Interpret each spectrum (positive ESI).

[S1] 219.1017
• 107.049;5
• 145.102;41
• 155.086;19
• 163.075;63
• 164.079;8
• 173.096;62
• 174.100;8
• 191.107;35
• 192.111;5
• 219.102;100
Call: Ion formula C13H15O3+; adduct and structure open. Retention 3.5 min.
Fragment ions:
  107.049 C7H7O+ loss of C6H8O2
  145.102 C11H13+ loss of C2H2O3
  155.086 C12H11+ loss of CH2O2 + H2O
  163.075 C10H11O2+ loss of C3H4O
  173.096 C12H13O+ loss of CH2O2
  191.107 C12H15O2+ loss of CO
  219.102 precursor

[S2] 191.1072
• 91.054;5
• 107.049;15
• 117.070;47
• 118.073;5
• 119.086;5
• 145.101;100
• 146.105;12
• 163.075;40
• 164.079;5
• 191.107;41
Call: Ion formula C12H15O2+; adduct and structure open. Possibly formed in the source. Retention 3.5 min.
Fragment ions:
  91.054 C7H7+ loss of C5H8O2
  107.049 C7H7O+ loss of C5H8O
  117.070 C9H9+ loss of C3H6O2
  119.086 C9H11+ loss of C3H4O2
  145.101 C11H13+ loss of CH2O2
  163.075 C10H11O2+ loss of C2H4
  191.107 precursor

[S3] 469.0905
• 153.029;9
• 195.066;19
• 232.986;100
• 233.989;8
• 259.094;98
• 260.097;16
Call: No annotation. Retention 3.5 min.

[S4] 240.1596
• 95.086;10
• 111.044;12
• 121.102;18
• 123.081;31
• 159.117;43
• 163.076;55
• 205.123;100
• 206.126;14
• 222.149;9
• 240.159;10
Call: Ion formula C13H22NO3+; adduct and structure open. Retention 3.5 min.
Fragment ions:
  95.086 C7H11+ loss of C6H11NO3
  111.044 C6H7O2+ loss of C7H15NO
  121.102 C9H13+ loss of C4H9NO3
  123.081 C8H11O+ loss of C5H11NO2
  159.117 C12H15+ loss of CH7NO3
  163.076 C10H11O2+ loss of C3H11NO
  205.123 C13H17O2+ loss of H2O + NH3
  222.149 C13H20NO2+ loss of H2O
  240.159 precursor

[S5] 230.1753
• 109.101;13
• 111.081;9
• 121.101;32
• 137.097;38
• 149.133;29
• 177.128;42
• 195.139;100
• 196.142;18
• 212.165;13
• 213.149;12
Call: C12H24NO3+; most likely C12H20O3 as [M+NH4]+. No structure assigned. Class: Lactones. Retention 3.6 min.
Fragment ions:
  109.101 C8H13+ loss of C4H11NO3
  111.081 C7H11O+ loss of C5H13NO2
  121.101 C9H13+ loss of C3H11NO3
  137.097 C9H13O+ loss of C3H11NO2
  149.133 C11H17+ loss of CH7NO3
  177.128 C12H17O+ loss of 2 H2O + NH3
  195.139 C12H19O2+ loss of H2O + NH3
  212.165 C12H22NO2+ loss of H2O
  213.149 C12H21O3+ loss of NH3

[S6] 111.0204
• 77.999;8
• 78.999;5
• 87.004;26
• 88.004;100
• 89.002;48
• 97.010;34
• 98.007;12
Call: Not annotated. Retention 3.6 min.

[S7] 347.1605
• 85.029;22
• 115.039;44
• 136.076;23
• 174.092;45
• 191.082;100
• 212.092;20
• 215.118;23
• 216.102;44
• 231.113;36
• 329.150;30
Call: Ion formula probably C18H23N2O5+. Retention 3.6 min.
Fragment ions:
  85.029 C4H5O2+
  115.039 C5H7O3+
  136.076 C8H10NO+
  174.092 C11H12NO+ loss of C7H11NO4
  191.082 C10H11N2O2+ loss of C8H12O3
  212.092 C10H14NO4+ loss of C8H9NO
  215.118 C13H15N2O+ loss of C5H8O4
  216.102 C13H14NO2+ loss of C5H9NO3
  231.113 C13H15N2O2+ loss of C5H8O3
  329.150 C18H21N2O4+ loss of H2O

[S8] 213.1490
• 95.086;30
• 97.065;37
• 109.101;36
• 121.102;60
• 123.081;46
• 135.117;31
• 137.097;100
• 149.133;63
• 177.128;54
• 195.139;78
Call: Ion formula C12H21O3+; adduct and structure open. Retention 3.6 min.
Fragment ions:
  95.086 C7H11+ loss of C5H10O3
  97.065 C6H9O+ loss of C6H12O2
  109.101 C8H13+ loss of C4H8O3
  121.102 C9H13+ loss of C3H8O3
  123.081 C8H11O+ loss of C4H10O2
  135.117 C10H15+ loss of C2H6O3
  137.097 C9H13O+ loss of C3H8O2
  149.133 C11H17+ loss of CH2O2 + H2O
  177.128 C12H17O+ loss of 2 H2O
  195.139 C12H19O2+ loss of H2O

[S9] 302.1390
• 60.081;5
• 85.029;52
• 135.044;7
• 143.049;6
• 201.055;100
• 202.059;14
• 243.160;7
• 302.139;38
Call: Ion formula C17H20NO4+; adduct and structure open. Retention 3.6 min.
Fragment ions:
  60.081 C3H10N+
  85.029 C4H5O2+
  135.044 C8H7O2+ loss of C9H13NO2
  143.049 C10H7O+ loss of C7H13NO3
  201.055 C12H9O3+ loss of C5H11NO
  302.139 precursor

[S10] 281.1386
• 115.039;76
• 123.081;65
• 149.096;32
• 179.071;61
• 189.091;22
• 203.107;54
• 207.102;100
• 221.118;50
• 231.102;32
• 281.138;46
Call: Ion formula C15H21O5+; adduct and structure open. Retention 3.6 min.
Fragment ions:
  115.039 C5H7O3+ loss of C10H14O2
  123.081 C8H11O+ loss of C7H10O4
  149.096 C10H13O+ loss of C5H8O4
  179.071 C10H11O3+ loss of C5H10O2
  189.091 C12H13O2+ loss of C3H8O3
  203.107 C13H15O2+ loss of C2H6O3
  207.102 C12H15O3+ loss of C3H6O2
  221.118 C13H17O3+ loss of C2H4O2
  231.102 C14H15O3+ loss of CH6O2
  281.138 precursor

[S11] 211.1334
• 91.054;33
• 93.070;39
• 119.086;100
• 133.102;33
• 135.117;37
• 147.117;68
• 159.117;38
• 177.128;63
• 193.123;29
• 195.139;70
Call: Ion formula C12H19O3+; adduct and structure open. Retention 3.7 min.
Fragment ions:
  91.054 C7H7+ loss of C5H12O3
  93.070 C7H9+ loss of C5H10O3
  119.086 C9H11+ loss of C3H8O3
  133.102 C10H13+ loss of C2H6O3
  135.117 C10H15+ loss of C2H4O3
  147.117 C11H15+ loss of CH2O2 + H2O
  193.123 C12H17O2+ loss of H2O

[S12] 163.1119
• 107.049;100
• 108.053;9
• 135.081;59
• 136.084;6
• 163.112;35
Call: Ion formula C11H15O+; adduct and structure open. Retention 3.7 min.
Fragment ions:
  107.049 C7H7O+ loss of C4H8
  135.081 C9H11O+ loss of C2H4
  163.112 precursor

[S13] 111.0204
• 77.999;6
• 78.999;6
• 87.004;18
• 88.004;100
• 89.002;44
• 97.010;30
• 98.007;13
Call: No annotation. Retention 3.7 min.

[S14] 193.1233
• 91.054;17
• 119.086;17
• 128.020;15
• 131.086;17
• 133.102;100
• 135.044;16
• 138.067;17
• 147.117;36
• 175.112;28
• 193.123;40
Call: Ion formula C12H17O2+; adduct and structure open. Retention 3.8 min.
Fragment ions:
  91.054 C7H7+ loss of C5H10O2
  119.086 C9H11+ loss of C3H6O2
  131.086 C10H11+ loss of C2H6O2
  133.102 C10H13+ loss of C2H4O2
  135.044 C8H7O2+ loss of C4H10
  147.117 C11H15+ loss of CH2O2
  175.112 C12H15O+ loss of H2O
  193.123 precursor
Ranked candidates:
  Jasmonic acid, CCC=CCC1C(=O)CCC1CC(=O)O as [M+H-H2O]+: 0.25
  3a,4,5,5a,6,7,8,9b-octahydro-3H-benzo[g][1]benzofuran-2-one, O=C1CC2CCC3CCCC=C3C2O1 as [M+H]+: 0.08
  none of these: 0.67

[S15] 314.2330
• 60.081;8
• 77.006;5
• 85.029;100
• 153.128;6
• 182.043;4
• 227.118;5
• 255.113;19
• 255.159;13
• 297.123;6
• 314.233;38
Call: Fragments are those of a acylcarnitine. Mass fits CAR 10:1, C17H31NO4, as [M+H]+. Retention 3.8 min.
Fragment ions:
  60.081 C3H10N+
  85.029 C4H5O2+
  153.128 C10H17O+ loss of C7H15NO3
  255.159 C14H23O4+ loss of C3H9N
  314.233 precursor

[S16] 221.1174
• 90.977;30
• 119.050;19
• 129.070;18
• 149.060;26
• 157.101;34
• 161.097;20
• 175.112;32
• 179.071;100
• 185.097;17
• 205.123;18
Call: Ion formula C13H17O3+; adduct and structure open. Retention 3.8 min.
Fragment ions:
  119.050 C8H7O+ loss of C5H10O2
  129.070 C10H9+ loss of C3H8O3
  149.060 C9H9O2+ loss of C4H8O
  157.101 C12H13+ loss of CH2O2 + H2O
  161.097 C11H13O+ loss of C2H4O2
  175.112 C12H15O+ loss of CH2O2
  179.071 C10H11O3+ loss of C3H6
  185.097 C13H13O+ loss of 2 H2O

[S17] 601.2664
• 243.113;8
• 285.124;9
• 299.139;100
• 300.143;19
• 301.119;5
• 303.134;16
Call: C33H37N4O7+; most likely C33H36N4O7 as [M+H]+. No structure assigned. Retention 3.8 min.
Fragment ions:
  243.113 C14H15N2O2+
  285.124 C16H17N2O3+
  299.139 C17H19N2O3+
  301.119 C16H17N2O4+
  303.134 C16H19N2O4+

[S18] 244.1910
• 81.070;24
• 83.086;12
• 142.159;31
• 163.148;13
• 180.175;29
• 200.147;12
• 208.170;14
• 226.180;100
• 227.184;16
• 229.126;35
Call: C13H26NO3+; most likely C13H25NO3 as [M+H]+. No structure assigned. Retention 3.8 min.
Fragment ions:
  81.070 C6H9+ loss of C7H17NO3
  83.086 C6H11+ loss of C7H15NO3
  142.159 C9H20N+ loss of C4H6O3
  163.148 C12H19+ loss of CH7NO3
  180.175 C12H22N+ loss of CH2O2 + H2O
  208.170 C13H22NO+ loss of 2 H2O
  226.180 C13H24NO2+ loss of H2O
Ranked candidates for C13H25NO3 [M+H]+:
  13-amino-13-oxotridecanoic acid, NC(=O)CCCCCCCCCCCC(=O)O (in silico): 0.21
  none of these: 0.79

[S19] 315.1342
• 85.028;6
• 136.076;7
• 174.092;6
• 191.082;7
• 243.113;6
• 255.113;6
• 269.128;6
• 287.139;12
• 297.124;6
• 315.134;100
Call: C17H19N2O4+; most likely C17H18N2O4 as [M+H]+. No structure assigned. Retention 3.9 min.
Fragment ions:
  85.028 C4H5O2+
  136.076 C8H10NO+ loss of C9H9NO3
  174.092 C11H12NO+ loss of C6H7NO3
  191.082 C10H11N2O2+ loss of C7H8O2
  243.113 C14H15N2O2+ loss of C3H4O2
  255.113 C15H15N2O2+ loss of C2H4O2
  269.128 C16H17N2O2+ loss of CH2O2
  287.139 C16H19N2O3+ loss of CO
  297.124 C17H17N2O3+ loss of H2O
  315.134 precursor

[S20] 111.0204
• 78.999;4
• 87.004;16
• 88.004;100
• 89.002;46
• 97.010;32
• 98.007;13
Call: No confident match or formula. Retention 3.9 min.

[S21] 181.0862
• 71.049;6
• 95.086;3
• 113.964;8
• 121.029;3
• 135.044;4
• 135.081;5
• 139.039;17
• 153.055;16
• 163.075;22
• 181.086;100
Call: Ion formula C10H13O3+; adduct and structure open. Retention 3.9 min.
Fragment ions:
  71.049 C4H7O+ loss of C6H6O2
  95.086 C7H11+ loss of C3H2O3
  121.029 C7H5O2+ loss of C3H8O
  135.044 C8H7O2+ loss of C2H6O
  135.081 C9H11O+ loss of CH2O2
  139.039 C7H7O3+ loss of C3H6
  153.055 C8H9O3+ loss of C2H4
  163.075 C10H11O2+ loss of H2O
  181.086 precursor

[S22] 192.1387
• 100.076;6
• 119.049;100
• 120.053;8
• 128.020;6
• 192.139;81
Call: Ion formula C12H18NO+; adduct and structure open. Retention 4.0 min.
Fragment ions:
  100.076 C5H10NO+ loss of C7H8
  119.049 C8H7O+ loss of C4H11N
  192.139 precursor

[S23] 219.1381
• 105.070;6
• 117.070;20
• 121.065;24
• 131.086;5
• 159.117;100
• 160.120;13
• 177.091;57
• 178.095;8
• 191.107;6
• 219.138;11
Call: Ion formula C14H19O2+; adduct and structure open. Retention 4.0 min.
Fragment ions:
  105.070 C8H9+ loss of C6H10O2
  117.070 C9H9+ loss of C5H10O2
  121.065 C8H9O+ loss of C6H10O
  131.086 C10H11+ loss of C4H8O2
  159.117 C12H15+ loss of C2H4O2
  177.091 C11H13O2+ loss of C3H6
  191.107 C12H15O2+ loss of C2H4
  219.138 precursor

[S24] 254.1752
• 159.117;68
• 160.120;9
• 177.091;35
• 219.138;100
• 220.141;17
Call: C14H24NO3+; most likely C14H20O3 as [M+NH4]+. No structure assigned. Retention 4.0 min.
Fragment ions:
  159.117 C12H15+ loss of C2H9NO3
  177.091 C11H13O2+ loss of C3H11NO
  219.138 C14H19O2+ loss of H2O + NH3

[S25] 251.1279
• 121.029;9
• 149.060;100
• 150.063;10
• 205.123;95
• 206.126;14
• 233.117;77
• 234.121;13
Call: Ion formula C14H19O4+; adduct and structure open. Retention 4.0 min.
Fragment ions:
  121.029 C7H5O2+ loss of C7H14O2
  149.060 C9H9O2+ loss of C5H10O2
  205.123 C13H17O2+ loss of CH2O2
  233.117 C14H17O3+ loss of H2O

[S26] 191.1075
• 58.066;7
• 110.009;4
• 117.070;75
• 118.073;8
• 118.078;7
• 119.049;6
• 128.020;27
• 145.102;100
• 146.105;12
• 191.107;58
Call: Ion formula C12H15O2+; adduct and structure open. Retention 4.0 min.
Fragment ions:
  117.070 C9H9+ loss of C3H6O2
  119.049 C8H7O+ loss of C4H8O
  145.102 C11H13+ loss of CH2O2
  191.107 precursor

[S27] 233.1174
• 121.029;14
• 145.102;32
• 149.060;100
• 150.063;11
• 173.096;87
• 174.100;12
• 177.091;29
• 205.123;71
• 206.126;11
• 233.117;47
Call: Ion formula C14H17O3+; adduct and structure open. Retention 4.0 min.
Fragment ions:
  121.029 C7H5O2+ loss of C7H12O
  145.102 C11H13+ loss of C3H4O3
  149.060 C9H9O2+ loss of C5H8O
  173.096 C12H13O+ loss of C2H4O2
  177.091 C11H13O2+ loss of C3H4O
  205.123 C13H17O2+ loss of CO
  233.117 precursor

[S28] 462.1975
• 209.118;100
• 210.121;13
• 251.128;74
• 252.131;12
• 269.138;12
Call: C20H32NO11+; most likely C20H28O11 as [M+NH4]+. No structure assigned. Retention 4.1 min.
Fragment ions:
  209.118 C12H17O3+
  251.128 C14H19O4+
  269.138 C14H21O5+ loss of C6H11NO6

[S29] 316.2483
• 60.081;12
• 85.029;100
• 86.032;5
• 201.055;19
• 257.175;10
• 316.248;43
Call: Level 3: CAR 10:0 | C17H33NO4 | [M+H]+. Retention 4.1 min.
Fragment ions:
  60.081 C3H10N+
  85.029 C4H5O2+
  257.175 C14H25O4+ loss of C3H9N
  316.248 precursor

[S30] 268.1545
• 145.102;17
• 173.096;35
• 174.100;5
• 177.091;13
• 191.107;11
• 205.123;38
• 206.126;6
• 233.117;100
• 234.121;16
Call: Ion formula C14H22NO4+; adduct and structure open. Retention 4.1 min.
Fragment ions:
  145.102 C11H13+ loss of C3H9NO4
  173.096 C12H13O+ loss of C2H9NO3
  177.091 C11H13O2+ loss of C3H9NO2
  191.107 C12H15O2+ loss of C2H7NO2
  205.123 C13H17O2+ loss of CH5NO2
  233.117 C14H17O3+ loss of H2O + NH3

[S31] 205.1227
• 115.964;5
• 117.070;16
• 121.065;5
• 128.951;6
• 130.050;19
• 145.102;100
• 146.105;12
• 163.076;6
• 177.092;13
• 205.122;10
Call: Ion formula C13H17O2+; adduct and structure open. Retention 4.1 min.
Fragment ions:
  117.070 C9H9+ loss of C4H8O2
  121.065 C8H9O+ loss of C5H8O
  145.102 C11H13+ loss of C2H4O2
  163.076 C10H11O2+ loss of C3H6
  177.092 C11H13O2+ loss of C2H4
  205.122 precursor

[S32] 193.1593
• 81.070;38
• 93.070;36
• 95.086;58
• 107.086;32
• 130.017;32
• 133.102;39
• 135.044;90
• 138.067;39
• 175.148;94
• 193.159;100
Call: Ion formula C13H21O+; adduct and structure open. Possibly formed in the source. Retention 4.1 min.
Fragment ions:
  81.070 C6H9+ loss of C7H12O
  93.070 C7H9+ loss of C6H12O
  95.086 C7H11+ loss of C6H10O
  107.086 C8H11+ loss of C5H10O
  133.102 C10H13+ loss of C3H8O
  175.148 C13H19+ loss of H2O
  193.159 precursor

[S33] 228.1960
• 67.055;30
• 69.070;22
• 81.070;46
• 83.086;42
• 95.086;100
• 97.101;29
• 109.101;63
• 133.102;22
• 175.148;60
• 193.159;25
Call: Ion formula C13H26NO2+; adduct and structure open. Retention 4.1 min.
Fragment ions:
  67.055 C5H7+ loss of C8H19NO2
  69.070 C5H9+ loss of C8H17NO2
  81.070 C6H9+ loss of C7H17NO2
  83.086 C6H11+ loss of C7H15NO2
  95.086 C7H11+ loss of C6H15NO2
  97.101 C7H13+ loss of C6H13NO2
  109.101 C8H13+ loss of C5H13NO2
  133.102 C10H13+ loss of C3H13NO2
  175.148 C13H19+ loss of 2 H2O + NH3
  193.159 C13H21O+ loss of H2O + NH3

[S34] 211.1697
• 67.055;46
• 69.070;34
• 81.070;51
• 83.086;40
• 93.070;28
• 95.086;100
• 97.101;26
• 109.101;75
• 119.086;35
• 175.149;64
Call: Ion formula C13H23O2+; adduct and structure open. Retention 4.1 min.
Fragment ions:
  67.055 C5H7+ loss of C8H16O2
  69.070 C5H9+ loss of C8H14O2
  81.070 C6H9+ loss of C7H14O2
  83.086 C6H11+ loss of C7H12O2
  93.070 C7H9+ loss of C6H14O2
  95.086 C7H11+ loss of C6H12O2
  97.101 C7H13+ loss of C6H10O2
  109.101 C8H13+ loss of C5H10O2
  175.149 C13H19+ loss of 2 H2O

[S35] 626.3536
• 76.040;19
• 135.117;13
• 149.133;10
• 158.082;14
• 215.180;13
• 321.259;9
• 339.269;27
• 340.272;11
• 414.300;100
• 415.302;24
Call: C32H52NO11+; most likely C32H51NO11 as [M+H]+. No structure assigned. Class: Steroids and steroid derivatives. Retention 4.2 min.
Fragment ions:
  76.040 C2H6NO2+
  135.117 C10H15+
  149.133 C11H17+
  158.082 C7H12NO3+
  215.180 C16H23+
  321.259 C24H33+
  339.269 C24H35O+
  414.300 C26H40NO3+
Ranked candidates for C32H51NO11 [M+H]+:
  Glycochenodeoxycholic acid 3-glucuronide, CC(CCC(=O)NCC(=O)O)C1CCC2C3C(O)CC4CC(OC5OC(C(=O)O)C(O)C(O)C5O)CCC4(C)C3CCC12C: 0.18
  CC(CCC(=O)NCC(=O)O)C1CCC2C3CCC4CC(OC5OC(C(=O)O)C(O)C(O)C5O)CCC4(C)C3CC(O)C12C (in silico): 0.04
  none of these: 0.78

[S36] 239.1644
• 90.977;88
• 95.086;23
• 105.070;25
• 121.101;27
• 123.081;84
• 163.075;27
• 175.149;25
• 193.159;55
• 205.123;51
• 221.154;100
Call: C14H23O3+; most likely C14H22O3 as [M+H]+. No structure assigned. Retention 4.2 min.
Fragment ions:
  95.086 C7H11+ loss of C7H12O3
  105.070 C8H9+ loss of C6H14O3
  121.101 C9H13+ loss of C5H10O3
  123.081 C8H11O+ loss of C6H12O2
  175.149 C13H19+ loss of CH2O2 + H2O
  193.159 C13H21O+ loss of CH2O2
  205.123 C13H17O2+ loss of CH6O
  221.154 C14H21O2+ loss of H2O
Ranked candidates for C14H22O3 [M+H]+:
  3,4-Dimethyl-5-pentyl-2-furanpropanoic acid, CCCCCc1oc(CCC(=O)O)c(C)c1C: 0.15
  none of these: 0.85

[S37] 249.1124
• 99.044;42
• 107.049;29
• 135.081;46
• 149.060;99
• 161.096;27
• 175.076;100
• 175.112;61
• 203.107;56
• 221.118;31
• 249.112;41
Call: C14H17O4+; most likely C14H16O4 as [M+H]+. No structure assigned. Retention 4.2 min.
Fragment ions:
  99.044 C5H7O2+ loss of C9H10O2
  107.049 C7H7O+ loss of C7H10O3
  135.081 C9H11O+ loss of C5H6O3
  149.060 C9H9O2+ loss of C5H8O2
  161.096 C11H13O+ loss of C3H4O3
  175.076 C11H11O2+ loss of C3H6O2
  175.112 C12H15O+ loss of C2H2O3
  203.107 C13H15O2+ loss of CH2O2
  221.118 C13H17O3+ loss of CO
  249.112 precursor

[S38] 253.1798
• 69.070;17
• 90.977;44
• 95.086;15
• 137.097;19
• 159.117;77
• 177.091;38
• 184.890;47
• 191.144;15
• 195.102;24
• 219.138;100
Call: Ion formula C15H25O3+; adduct and structure open. Retention 4.3 min.
Fragment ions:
  69.070 C5H9+ loss of C10H16O3
  95.086 C7H11+ loss of C8H14O3
  137.097 C9H13O+ loss of C6H12O2
  159.117 C12H15+ loss of C3H10O3
  191.144 C13H19O+ loss of C2H6O2
  195.102 C11H15O3+ loss of C4H10
  219.138 C14H19O2+ loss of CH6O

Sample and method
Sample origin: Homo sapiens
Acquired on: Q Exactive
Study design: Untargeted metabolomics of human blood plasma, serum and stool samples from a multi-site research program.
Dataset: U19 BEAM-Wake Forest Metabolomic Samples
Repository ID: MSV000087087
